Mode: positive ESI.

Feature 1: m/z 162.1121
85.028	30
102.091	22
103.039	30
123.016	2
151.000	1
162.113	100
Composition C7H16NO3+; not identified further. Estimated probability 1.00. RT = 0.3 min.
Assigned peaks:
  85.028: C4H5O2+ loss of C3H11NO
  102.091: C5H12NO+ loss of C2H4O2
  103.039: C4H7O3+ loss of C3H9N
  162.113: C7H16NO3+ precursor

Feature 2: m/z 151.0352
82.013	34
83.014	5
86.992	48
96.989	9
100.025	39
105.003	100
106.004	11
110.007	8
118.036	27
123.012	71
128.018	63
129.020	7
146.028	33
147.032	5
Not annotated. RT = 0.3 min

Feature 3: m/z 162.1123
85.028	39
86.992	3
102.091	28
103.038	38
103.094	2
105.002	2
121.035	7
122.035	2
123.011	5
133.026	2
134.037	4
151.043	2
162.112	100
Composition C7H16NO3+; not identified further. Estimated probability 1.00. RT = 0.3 min.
Assigned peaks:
  85.028: C4H5O2+ loss of C3H11NO
  102.091: C5H12NO+ loss of C2H4O2
  103.038: C4H7O3+ loss of C3H9N
  162.112: C7H16NO3+ precursor

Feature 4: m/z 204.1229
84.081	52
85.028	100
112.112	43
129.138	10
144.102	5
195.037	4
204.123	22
Composition C9H18NO4+; not identified further. Estimated probability 1.00. RT = 0.3 min.
Assigned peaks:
  84.081: C5H10N+
  85.028: C4H5O2+
  112.112: C7H14N+ loss of C2H4O4
  144.102: C7H14NO2+ loss of C2H4O2
  204.123: C9H18NO4+ precursor

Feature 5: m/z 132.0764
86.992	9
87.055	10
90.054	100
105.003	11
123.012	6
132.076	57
Putatively Creatine (C4H9N3O2, [M+H]+): CN(CC(=O)O)C(=N)N No standard was run, so an isomer is possible. RT = 0.3 min.
Assigned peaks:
  87.055: C3H7N2O+ loss of CH3NO
  90.054: C3H8NO2+ loss of CH2N2
  132.076: C4H10N3O2+ precursor

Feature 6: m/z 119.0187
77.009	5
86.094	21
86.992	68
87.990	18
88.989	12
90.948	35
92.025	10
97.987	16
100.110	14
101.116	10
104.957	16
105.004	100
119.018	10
Unassigned. RT = 0.4 min

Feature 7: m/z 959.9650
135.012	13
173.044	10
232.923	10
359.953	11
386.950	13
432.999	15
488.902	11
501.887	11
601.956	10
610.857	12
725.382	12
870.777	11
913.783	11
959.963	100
No annotation. RT = 0.4 min

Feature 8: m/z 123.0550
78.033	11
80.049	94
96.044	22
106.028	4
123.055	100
Best structure, with high confidence: Nicotinamide, NC(=O)c1cccnc1 (C6H6N2O, [M+H]+). Estimated probability 0.91. RT = 0.4 min.
Candidates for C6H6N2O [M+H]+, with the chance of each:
  Nicotinamide, NC(=O)c1cccnc1: 0.91
  other: 0.09
Assigned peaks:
  78.033: C5H4N+ loss of CH3NO
  80.049: C5H6N+ loss of HNCO
  96.044: C5H6NO+ loss of HCN
  106.028: C6H4NO+ loss of NH3
  123.055: C6H7N2O+ precursor

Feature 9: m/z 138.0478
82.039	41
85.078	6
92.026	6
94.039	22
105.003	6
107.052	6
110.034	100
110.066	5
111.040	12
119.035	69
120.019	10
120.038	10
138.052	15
No confident match or formula. RT = 0.4 min

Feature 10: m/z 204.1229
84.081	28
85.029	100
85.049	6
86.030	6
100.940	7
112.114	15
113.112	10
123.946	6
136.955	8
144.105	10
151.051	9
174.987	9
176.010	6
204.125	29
Composition C9H18NO4+; not identified further. Estimated probability 1.00. RT = 0.4 min.
Assigned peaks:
  84.081: C5H10N+
  85.029: C4H5O2+

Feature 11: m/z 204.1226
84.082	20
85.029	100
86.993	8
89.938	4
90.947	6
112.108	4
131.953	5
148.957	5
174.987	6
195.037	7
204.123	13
Composition C9H18NO4+; not identified further. Estimated probability 0.99. RT = 0.5 min.
Assigned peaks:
  84.082: C5H10N+
  85.029: C4H5O2+
  204.123: C9H18NO4+ precursor

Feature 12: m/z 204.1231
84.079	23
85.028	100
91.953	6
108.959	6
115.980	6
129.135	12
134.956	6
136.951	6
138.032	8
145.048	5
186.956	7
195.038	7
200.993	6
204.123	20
Composition C9H18NO4+; not identified further. Estimated probability 1.00. RT = 0.5 min.
Assigned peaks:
  85.028: C4H5O2+
  145.048: C6H9O4+ loss of C3H9N
  204.123: C9H18NO4+ precursor

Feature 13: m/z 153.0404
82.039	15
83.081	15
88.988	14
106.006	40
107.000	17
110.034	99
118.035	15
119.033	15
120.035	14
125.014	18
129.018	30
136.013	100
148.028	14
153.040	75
C5H5N4O2+; most likely C5H4N4O2 as [M+H]+. No structure assigned. Estimated probability 0.91. RT = 0.6 min.
Candidates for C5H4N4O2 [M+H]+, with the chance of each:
  Oxypurinol, O=c1nc2[nH][nH]cc-2c(=O)[nH]1: 0.33
  other: 0.67
Assigned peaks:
  82.039: C3H4N3+ loss of C2HNO2
  110.034: C4H4N3O+ loss of HNCO
  153.040: C5H5N4O2+ precursor

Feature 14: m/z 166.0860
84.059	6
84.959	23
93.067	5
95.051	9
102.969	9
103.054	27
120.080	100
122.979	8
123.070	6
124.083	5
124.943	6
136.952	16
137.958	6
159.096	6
C9H12NO2+; most likely C9H11NO2 as [M+H]+. No structure assigned. Estimated probability 0.90. RT = 0.6 min.
Candidates, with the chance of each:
  Phenylalanine, NC(Cc1ccccc1)C(=O)O as [M+H]+: 0.10
  Cinnamic acid, O=C(O)C=Cc1ccccc1 as [M+NH4]+: 0.07
  other: 0.83
Assigned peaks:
  103.054: C8H7+ loss of CH5NO2
  120.080: C8H10N+ loss of CH2O2

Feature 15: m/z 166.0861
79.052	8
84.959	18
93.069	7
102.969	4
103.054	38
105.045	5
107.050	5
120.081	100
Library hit: Phenylalanine; C9H11NO2; [M+H]+; NC(Cc1ccccc1)C(=O)O. RT = 0.7 min.
Assigned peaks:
  93.069: C7H9+ (piece *Cc1ccccc1)
  103.054: C8H7+ loss of CH5NO2
  120.081: C8H10N+ phenylalanine immonium

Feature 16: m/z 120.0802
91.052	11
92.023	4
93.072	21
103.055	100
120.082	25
Composition C8H10N+; not identified further. May be an in-source fragment. Estimated probability 1.00. RT = 0.7 min.
Assigned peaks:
  103.055: C8H7+ loss of NH3

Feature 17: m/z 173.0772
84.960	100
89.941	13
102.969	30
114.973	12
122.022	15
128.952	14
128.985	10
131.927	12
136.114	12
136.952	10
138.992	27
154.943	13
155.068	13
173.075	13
Unassigned. RT = 0.7 min

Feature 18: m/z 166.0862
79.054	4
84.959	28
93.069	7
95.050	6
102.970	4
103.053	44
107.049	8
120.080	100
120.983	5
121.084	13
Best structure, with high confidence: Phenylalanine, NC(Cc1ccccc1)C(=O)O (C9H11NO2, [M+H]+). Likely class: Carboxylic acids and derivatives. Estimated probability 0.91. RT = 0.8 min.
Candidates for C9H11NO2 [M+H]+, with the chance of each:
  Phenylalanine, NC(Cc1ccccc1)C(=O)O: 0.91
  other: 0.09
Assigned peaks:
  79.054: C6H7+ (piece *c1ccccc1)
  93.069: C7H9+ (piece *Cc1ccccc1)
  95.050: C6H7O+ loss of C3H5NO
  103.053: C8H7+ loss of CH5NO2
  107.049: C7H7O+ loss of C2H5NO
  120.080: C8H10N+ phenylalanine immonium

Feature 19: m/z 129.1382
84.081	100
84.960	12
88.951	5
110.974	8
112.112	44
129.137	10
C7H17N2+; most likely C7H16N2 as [M+H]+. No structure assigned. Estimated probability 0.94. RT = 0.8 min.
Candidates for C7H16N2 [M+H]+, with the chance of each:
  (1-ethylpyrrolidin-2-yl)methanamine, CCN1CCCC1CN: 0.07
  1-Methylpyrrolidine-2-ethylamine, CN1CCCC1CCN: 0.04
  1-N',1-N',2-trimethylcyclobutane-1,1-diamine, CC1CCC1(N)N(C)C: 0.04
  other: 0.85
Assigned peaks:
  84.081: C5H10N+ loss of C2H7N
  112.112: C7H14N+ loss of NH3

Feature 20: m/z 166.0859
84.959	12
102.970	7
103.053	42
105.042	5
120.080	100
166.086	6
[M+H]+ of Phenylalanine (C9H11NO2); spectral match. NC(Cc1ccccc1)C(=O)O. RT = 0.8 min.
Assigned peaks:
  103.053: C8H7+ loss of CH5NO2
  120.080: C8H10N+ phenylalanine immonium
  166.086: C9H12NO2+ precursor

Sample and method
Sample origin: Mus musculus
MS platform: maXis
Study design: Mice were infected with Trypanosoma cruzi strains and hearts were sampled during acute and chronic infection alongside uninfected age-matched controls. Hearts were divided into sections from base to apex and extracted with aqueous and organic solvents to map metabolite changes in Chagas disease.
Material: heart tissue
Health: uninfected control
Study: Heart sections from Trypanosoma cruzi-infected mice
